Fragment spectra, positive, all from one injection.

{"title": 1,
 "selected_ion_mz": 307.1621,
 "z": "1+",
 "peak_list": {"81.070": [8, "C6H9+"],"84.045": [10, "C4H6NO+"],"85.028": [21, "C4H5O2+"],"93.070": [5, "C7H9+"],"95.085": [52, "C7H11+"],"96.089": 7,"120.081": [41, "C8H10N+"],"121.084": 6,"123.081": [6, "C8H11O+"],"130.050": [35, "C5H8NO3+"],"147.079": 6,"151.048": [11, "C5H8N2NaO2+"],"152.032": [12, "C5H7NNaO3+"],"166.086": [23, "C9H12NO2+"],"169.058": [12, "C5H10N2NaO3+"],"207.138": [6, "C13H19O2+"],"211.096": [43, "C11H15O4+"],"227.128": [8, "C12H19O4+"],"235.132": [15, "C14H19O3+"],"260.164": 5,"290.135": [11, "C14H21NNaO4+"],"307.162": [100, "precursor"]}}
Annotation: Ion C14H24N2NaO4+, likely [M+Na]+ of C14H24N2O4; structure open. Class: Carboxylic acids and derivatives. Confidence 0.93. Retention 227 s.

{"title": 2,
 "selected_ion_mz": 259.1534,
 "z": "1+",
 "peak_list": {"67.055": [21, "C5H7+"],"79.054": [12, "C6H7+"],"81.070": [28, "C6H9+"],"93.070": [18, "C7H9+"],"95.085": [25, "C7H11+"],"107.085": [15, "C8H11+"],"109.101": [11, "C8H13+"],"121.065": [10, "C8H9O+"],"121.101": [34, "C9H13+"],"135.117": [79, "C10H15+"],"145.101": [21, "C11H13+"],"159.117": [14, "C12H15+"],"163.112": [36, "C11H15O+"],"181.122": [100, "C11H17O2+"],"187.111": [18, "C13H15O+"],"187.148": 16,"199.132": [38, "C11H19O3+"],"205.122": [30, "C13H17O2+"],"205.158": 11,"223.133": [25, "C13H19O3+"],"223.169": 18,"241.143": [29, "C13H21O4+"]}}
Annotation: Ion C13H23O5+, likely [M+H]+ of C13H22O5; structure open. Confidence 0.97. Retention 228 s.
Ranked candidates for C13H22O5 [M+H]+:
- 7-[(2R,5R)-5-(carboxymethyl)oxolan-2-yl]heptanoic acid, O=C(O)CCCCCCC1CCC(CC(=O)O)O1: 38%
- none of these: 62%

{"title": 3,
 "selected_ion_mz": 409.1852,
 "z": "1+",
 "peak_list": {"81.070": [47, "C6H9+"],"85.028": [31, "C4H5O2+"],"93.070": [35, "C7H9+"],"95.085": [100, "C7H11+"],"105.070": [46, "C8H9+"],"119.085": [38, "C9H11+"],"121.101": [40, "C9H13+"],"131.085": [31, "C10H11+"],"133.101": [65, "C10H13+"],"134.109": [28, "C10H14+•"],"137.132": [20, "C10H17+"],"145.101": [33, "C11H13+"],"159.117": [52, "C12H15+"],"161.132": [50, "C12H17+"],"179.143": [41, "C12H19O+"],"187.148": [42, "C14H19+"],"197.153": [31, "C12H21O2+"],"214.122": 48,"215.144": [23, "C15H19O+"],"215.165": [31, "C12H23O3+"],"232.133": 74,"233.154": [66, "C15H21O2+"]}}
Annotation: Composition C21H29O8+; not identified further. Confidence 0.97. Retention 228 s.

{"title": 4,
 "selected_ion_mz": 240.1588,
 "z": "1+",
 "peak_list": {"67.054": [38, "C5H7+"],"69.070": [30, "C5H9+"],"79.054": [30, "C6H7+"],"81.070": [58, "C6H9+"],"89.060": 49,"91.054": [37, "C7H7+"],"93.070": [47, "C7H9+"],"95.085": [71, "C7H11+"],"105.070": [45, "C8H9+"],"107.085": [35, "C8H11+"],"109.101": [38, "C8H13+"],"119.086": [63, "C9H11+"],"121.065": [100, "C8H9O+"],"123.080": [35, "C8H11O+"],"133.101": [42, "C10H13+"],"142.086": 59,"149.060": 60,"159.117": [40, "C12H15+"],"187.112": [34, "C13H15O+"],"205.123": [40, "C13H17O2+"],"221.153": 32,"240.159": [81, "precursor"]}}
Annotation: Composition C13H22NO3+; not identified further. Confidence 0.94. Retention 229 s.

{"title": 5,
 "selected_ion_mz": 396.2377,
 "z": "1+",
 "peak_list": {"60.081": [24, "C3H10N+"],"79.054": [10, "C6H7+"],"81.070": [10, "C6H9+"],"85.028": [100, "C4H5O2+"],"91.054": [8, "C7H7+"],"93.070": [14, "C7H9+"],"95.085": [8, "C7H11+"],"105.070": [11, "C8H9+"],"107.049": [9, "C7H7O+"],"121.065": [22, "C8H9O+"],"121.101": [9, "C9H13+"],"131.085": [8, "C10H11+"],"133.065": [24, "C9H9O+"],"133.101": [11, "C10H13+"],"145.101": [11, "C11H13+"],"147.117": [12, "C11H15+"],"157.101": [9, "C12H13+"],"171.117": [17, "C13H15+"],"199.112": [9, "C14H15O+"],"201.163": [12, "C15H21+"],"217.122": [15, "C14H17O2+"],"396.238": [93, "precursor"]}}
Annotation: Level 3: CAR 14:4;O2 | C21H33NO6 | [M+H]+. Retention 231 s.

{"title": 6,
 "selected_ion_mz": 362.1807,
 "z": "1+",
 "peak_list": {"61.040": 7,"67.055": [19, "C5H7+"],"77.006": 6,"81.070": [41, "C6H9+"],"85.028": [46, "C4H5O2+"],"86.032": 8,"93.070": [14, "C7H9+"],"95.085": [15, "C7H11+"],"107.086": [8, "C8H11+"],"113.023": [9, "C5H5O3+"],"121.065": [9, "C8H9O+"],"121.101": [10, "C9H13+"],"123.117": [100, "C9H15+"],"127.111": [9, "C8H15O+"],"131.034": [7, "C5H7O4+"],"141.018": [39, "C6H5O4+"],"151.112": [15, "C10H15O+"],"158.044": [7, "C6H8NO4+"],"159.029": [8, "C6H7O5+"],"163.112": [27, "C11H15O+"],"169.122": [51, "C10H17O2+"],"186.149": [7, "C10H20NO2+"]}}
Annotation: Ion C16H28NO8+, likely [M+NH4]+ of C16H24O8; structure open. Confidence 0.95. Retention 232 s.

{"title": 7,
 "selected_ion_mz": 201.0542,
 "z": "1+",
 "peak_list": {"115.054": [61, "C9H7+"],"116.057": 2,"117.070": [3, "C9H9+"],"131.085": 1,"132.969": 4,"135.007": 1,"143.049": [49, "C10H7O+"],"144.052": 2,"145.064": 2,"145.101": 4,"150.980": 2,"159.044": [10, "C10H7O2+"],"159.117": 2,"161.059": 2,"171.044": [37, "C11H7O2+"],"172.047": 1,"173.060": [12, "C11H9O2+"],"178.975": 1,"189.054": 2,"201.054": [100, "precursor"]}}
Annotation: Composition C12H9O3+; not identified further. Confidence 1.00. Retention 235 s.

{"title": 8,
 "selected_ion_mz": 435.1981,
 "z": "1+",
 "peak_list": {"67.055": [6, "C5H7+"],"81.070": [10, "C6H9+"],"87.044": [5, "C4H7O2+"],"93.070": [10, "C7H9+"],"95.085": [12, "C7H11+"],"107.085": [7, "C8H11+"],"109.101": [7, "C8H13+"],"121.101": [18, "C9H13+"],"131.085": [5, "C10H11+"],"135.117": [6, "C10H15+"],"145.101": [5, "C11H13+"],"163.148": [7, "C12H19+"],"177.164": [20, "C13H21+"],"181.011": [13, "C6H6NaO5+"],"187.148": [11, "C14H19+"],"199.021": [100, "C6H8NaO6+"],"205.159": [14, "C14H21O+"],"207.138": [5, "C13H19O2+"],"223.169": [16, "C14H23O2+"],"241.179": 5,"259.166": [62, "C15H24NaO2+"],"435.197": [10, "precursor"]}}
Annotation: Ion C21H32NaO8+, likely [M+Na]+ of C21H32O8; structure open. Confidence 0.90. Retention 237 s.

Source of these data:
Source: Homo sapiens
Mass spectrometer: Q Exactive
Preparation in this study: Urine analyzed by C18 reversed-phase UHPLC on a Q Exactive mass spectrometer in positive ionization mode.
Material: urine
Clinical group: healthy
Method: C18 RP-UHPLC positive mode, Q Exactive
Dataset: SEED Grants - - Urine
Keywords: GNPS, Urine, SEED Grants, Metabolomics
